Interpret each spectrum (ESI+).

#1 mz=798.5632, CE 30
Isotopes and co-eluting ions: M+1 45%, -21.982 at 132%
mz=86.0973 int=69 [C5H12N+]
mz=125.0001 int=30
mz=184.0736 int=999 [C5H15NO4P+]
Annotation: [M+H]+ of PC 36:4;O, C44H80NO9P. Observed at 2.3 min.

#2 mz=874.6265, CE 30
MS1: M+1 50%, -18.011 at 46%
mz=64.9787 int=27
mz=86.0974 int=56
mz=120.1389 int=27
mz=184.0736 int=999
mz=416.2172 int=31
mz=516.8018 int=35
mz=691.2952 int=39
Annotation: Unassigned. Observed at 2.4 min.

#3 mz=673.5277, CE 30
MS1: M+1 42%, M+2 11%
mz=86.0973 int=64 [C5H12N+]
mz=125.0001 int=32
mz=184.0736 int=999 [C5H15NO4P+]
Annotation: Ion C37H74N2O6P+, likely [M+H]+ of C37H73N2O6P; structure open. Likely class: Sphingolipids. Observed at 2.4 min.

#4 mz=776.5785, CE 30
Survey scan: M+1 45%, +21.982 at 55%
mz=86.0973 int=67 [C5H12N+]
mz=125.0002 int=25
mz=184.0735 int=999 [C9H12O4+•]
mz=185.0772 int=22
Annotation: The ion is C42H83NO9P+. Likely class: Glycerophospholipids. Observed at 2.4 min.

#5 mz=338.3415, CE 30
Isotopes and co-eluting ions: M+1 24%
mz=55.0553 int=237 [C4H7+]
mz=57.0710 int=674 [C4H9+]
mz=67.0552 int=212 [C5H7+]
mz=69.0709 int=697 [C5H9+]
mz=71.0865 int=529 [C5H11+]
mz=81.0707 int=528 [C6H9+]
mz=83.0864 int=912 [C6H11+]
mz=85.1021 int=310 [C6H13+]
mz=86.0611 int=118 [C4H8NO+]
mz=93.0708 int=171 [C7H9+]
mz=95.0863 int=516 [C7H11+]
mz=97.0656 int=205 [C6H9O+]
mz=97.1020 int=999 [C7H13+]
mz=100.0764 int=288 [C5H10NO+]
mz=107.0862 int=192 [C8H11+]
mz=109.1018 int=386 [C8H13+]
mz=111.0810 int=277 [C7H11O+]
mz=111.1174 int=453 [C8H15+]
mz=114.0919 int=354 [C6H12NO+]
mz=121.1017 int=383 [C9H13+]
mz=123.1174 int=240 [C9H15+]
mz=125.0966 int=256 [C8H13O+]
mz=125.1327 int=217 [C9H17+]
mz=128.1073 int=225 [C7H14NO+]
mz=135.1172 int=431 [C10H15+]
mz=137.1330 int=116 [C10H17+]
mz=139.1122 int=162 [C9H15O+]
mz=142.1233 int=142 [C8H16NO+]
mz=149.1328 int=319 [C11H17+]
mz=153.1280 int=95 [C10H17O+]
mz=156.1384 int=90 [C9H18NO+]
mz=163.1484 int=217 [C12H19+]
mz=177.1646 int=131 [C13H21+]
mz=303.3051 int=472
mz=321.3157 int=412
mz=338.3422 int=936 [C22H44NO+ precursor]
Annotation: The ion is C22H44NO+. Likely class: Fatty Acyls. May be an in-source fragment. Observed at 2.4 min.

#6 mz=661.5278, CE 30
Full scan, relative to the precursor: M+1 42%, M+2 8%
mz=86.0973 int=76 [C5H12N+]
mz=125.0002 int=27
mz=184.0736 int=999 [C5H15NO4P+]
Annotation: Ion C36H74N2O6P+, likely [M+H]+ of C36H73N2O6P; structure open. Likely class: Sphingolipids. Observed at 2.4 min.

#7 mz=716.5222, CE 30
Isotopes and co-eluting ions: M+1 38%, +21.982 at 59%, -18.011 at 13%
mz=54.0026 int=92
mz=57.0709 int=246 [C4H9+]
mz=59.8986 int=70
mz=60.0124 int=75
mz=67.0552 int=225 [C5H7+]
mz=69.0710 int=194 [C5H9+]
mz=71.0866 int=217 [C5H11+]
mz=81.0707 int=340 [C6H9+]
mz=83.0864 int=177 [C6H11+]
mz=85.1022 int=176 [C6H13+]
mz=95.0861 int=560 [C7H11+]
mz=97.1017 int=123 [C7H13+]
mz=106.1139 int=84
mz=109.1020 int=253 [C8H13+]
mz=119.0861 int=124 [C9H11+]
mz=121.1015 int=99 [C9H13+]
mz=137.1332 int=130 [C10H17+]
mz=245.2267 int=130
mz=263.2387 int=107 [C18H31O+]
mz=274.2672 int=94
mz=313.2746 int=102 [C19H37O3+]
mz=575.5035 int=999
mz=672.2035 int=102
Annotation: phosphatidylethanolamine; PE 34:2; C39H74NO8P; [M+H]+. Only the total of carbons and double bonds is known. Observed at 2.4 min.

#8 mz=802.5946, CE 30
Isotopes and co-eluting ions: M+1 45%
mz=86.0973 int=63 [C5H12N+]
mz=125.0002 int=23
mz=184.0735 int=999 [C9H12O4+•]
mz=185.0770 int=39
Annotation: The ion is C44H85NO9P+. Likely class: Glycerophospholipids. Observed at 2.5 min.

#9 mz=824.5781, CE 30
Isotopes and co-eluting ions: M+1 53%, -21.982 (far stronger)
mz=78.8831 int=20
mz=86.0974 int=130 [C5H12N+]
mz=95.0856 int=23
mz=109.0109 int=22
mz=109.8707 int=24
mz=120.0015 int=22
mz=125.0003 int=30
mz=184.0736 int=999
mz=190.0894 int=22
mz=555.0345 int=30
mz=641.5083 int=85
Annotation: The ion is C44H84NNaO9P+. Likely class: Glycerophospholipids. Another ion of the same compound would help confirm this. Observed at 2.5 min.

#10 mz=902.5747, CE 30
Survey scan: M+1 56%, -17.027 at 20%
mz=67.0551 int=203 [C5H7+]
mz=69.0709 int=160 [C5H9+]
mz=77.0031 int=80
mz=79.0552 int=156 [C6H7+]
mz=81.0706 int=236 [C6H9+]
mz=83.0862 int=102 [C6H11+]
mz=91.0551 int=95 [C7H7+]
mz=93.0707 int=210 [C7H9+]
mz=95.0863 int=325 [C7H11+]
mz=97.1019 int=105 [C7H13+]
mz=105.0704 int=130 [C8H9+]
mz=107.0854 int=122 [C8H11+]
mz=109.1014 int=201 [C8H13+]
mz=119.0857 int=139 [C9H11+]
mz=121.1015 int=150 [C9H13+]
mz=123.1174 int=90 [C9H15+]
mz=133.1011 int=128 [C10H13+]
mz=135.1169 int=100 [C10H15+]
mz=147.1170 int=110 [C11H15+]
mz=157.1007 int=79
mz=184.0737 int=288 [C5H15NO4P+]
mz=201.0249 int=78 [C4H9O9+]
mz=203.1796 int=177
mz=299.7383 int=89
mz=339.2904 int=955 [C21H39O3+]
mz=598.3736 int=99 [C28H57NO10P+]
mz=625.5203 int=999
mz=828.6324 int=91
Annotation: The ion is C47H85NO13P+. Likely class: Glycerophospholipids. Observed at 2.5 min.

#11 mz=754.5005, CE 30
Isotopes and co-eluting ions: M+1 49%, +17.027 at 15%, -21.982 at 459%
mz=68.9653 int=79
mz=184.0732 int=999 [C9H12O4+•]
mz=335.9661 int=81
mz=367.2863 int=180 [C22H39O4+]
mz=503.0739 int=83
Annotation: The ion is C39H74NNaO9P+. Likely class: Glycerophospholipids. Another ion of the same compound would help confirm this. Observed at 2.6 min.

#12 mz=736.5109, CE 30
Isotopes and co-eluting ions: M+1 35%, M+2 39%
mz=54.9994 int=173
mz=59.0615 int=981
mz=80.0708 int=156
mz=80.9937 int=216
mz=89.0066 int=180
mz=99.9020 int=156
mz=140.0724 int=178 [C7H10NO2+]
mz=184.0747 int=999
mz=314.8308 int=210
mz=410.1879 int=166
mz=551.5037 int=381
Annotation: phosphatidylserine; PS 32:0; C38H74NO10P; [M+H]+. Sum composition; the individual chains are not resolved. Observed at 2.6 min.

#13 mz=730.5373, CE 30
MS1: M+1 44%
mz=86.0974 int=81 [C5H12N+]
mz=125.0002 int=28
mz=184.0736 int=999 [C5H15NO4P+]
Annotation: The ion is C40H77NO8P+. Likely class: Glycerophospholipids. Observed at 2.6 min.

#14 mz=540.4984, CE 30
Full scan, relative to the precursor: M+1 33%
mz=60.0553 int=23
mz=60.0819 int=128 [C3H10N+]
mz=85.0293 int=999 [C4H5O2+]
mz=89.0602 int=31
mz=144.1020 int=50 [C7H14NO2+]
mz=374.9403 int=24
mz=402.2302 int=27
mz=481.4236 int=49
mz=540.4996 int=517 [C33H66NO4+ precursor]
Annotation: The ion is C33H66NO4+. Likely class: Fatty Acyls. Observed at 2.6 min.

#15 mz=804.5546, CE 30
mz=86.0973 int=77 [C5H12N+]
mz=125.0002 int=40 [C2H6O4P+]
mz=184.0735 int=999 [C9H12O4+•]
mz=185.0769 int=102
mz=186.0777 int=38
Annotation: The ion is C46H79NO8P+. Likely class: Glycerophospholipids. Observed at 2.6 min.

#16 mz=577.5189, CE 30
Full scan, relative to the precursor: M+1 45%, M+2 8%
mz=55.0553 int=265 [C4H7+]
mz=57.0710 int=961 [C4H9+]
mz=63.9299 int=102
mz=67.0552 int=490 [C5H7+]
mz=69.0711 int=524 [C5H9+]
mz=71.0866 int=844 [C5H11+]
mz=79.0549 int=120 [C6H7+]
mz=81.0708 int=640 [C6H9+]
mz=83.0865 int=680 [C6H11+]
mz=85.1020 int=497 [C6H13+]
mz=88.0126 int=106
mz=93.0707 int=136 [C7H9+]
mz=95.0863 int=994 [C7H11+]
mz=97.1020 int=519 [C7H13+]
mz=107.0860 int=114 [C8H11+]
mz=109.1017 int=673 [C8H13+]
mz=116.0369 int=105
mz=121.1016 int=253 [C9H13+]
mz=123.1174 int=205 [C9H15+]
mz=128.0554 int=103
mz=128.9241 int=102
mz=135.1168 int=214 [C10H15+]
mz=137.1327 int=134 [C10H17+]
mz=183.0644 int=108
mz=239.2373 int=222
mz=265.2530 int=232
mz=577.5211 int=999 [C37H69O4+ precursor]
Annotation: The ion is C37H69O4+. Likely class: Glycerolipids. Observed at 2.7 min.

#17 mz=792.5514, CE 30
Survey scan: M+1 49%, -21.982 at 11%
mz=74.0910 int=27
mz=86.0975 int=59 [C5H12N+]
mz=184.0736 int=999 [C5H15NO4P+]
mz=185.0782 int=37
mz=409.8806 int=36
mz=429.4928 int=32
mz=547.2907 int=41
Annotation: The ion is C45H79NO8P+. Likely class: Glycerophospholipids. Observed at 2.7 min.

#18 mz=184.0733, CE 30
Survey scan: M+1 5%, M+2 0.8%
mz=60.0819 int=91 [C3H10N+]
mz=86.0973 int=411 [C5H12N+ loss of H3PO4]
mz=98.9848 int=8
mz=104.1076 int=9
mz=119.0192 int=12
mz=125.0003 int=259 [C2H6O4P+ loss of C3H9N]
mz=184.0737 int=999 [C5H15NO4P+ precursor]
Annotation: The ion is C5H15NO4P+. May be an in-source fragment. Observed at 2.7 min.

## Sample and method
Organism or sample type: Homo sapiens
Mass spectrometer: Thermo Q Exactive Orbitrap
Extract: methanol
Material: whole blood
Method: reversed-phase C18, positive mode
Clinical group: healthy control
Run details: sample source: Whole blood; disease state: Healthy control
Data set: Untargeted lipidomics characterization of blood samples from patients with maple syrup urine disease (MSUD) in comparison to healthy controls
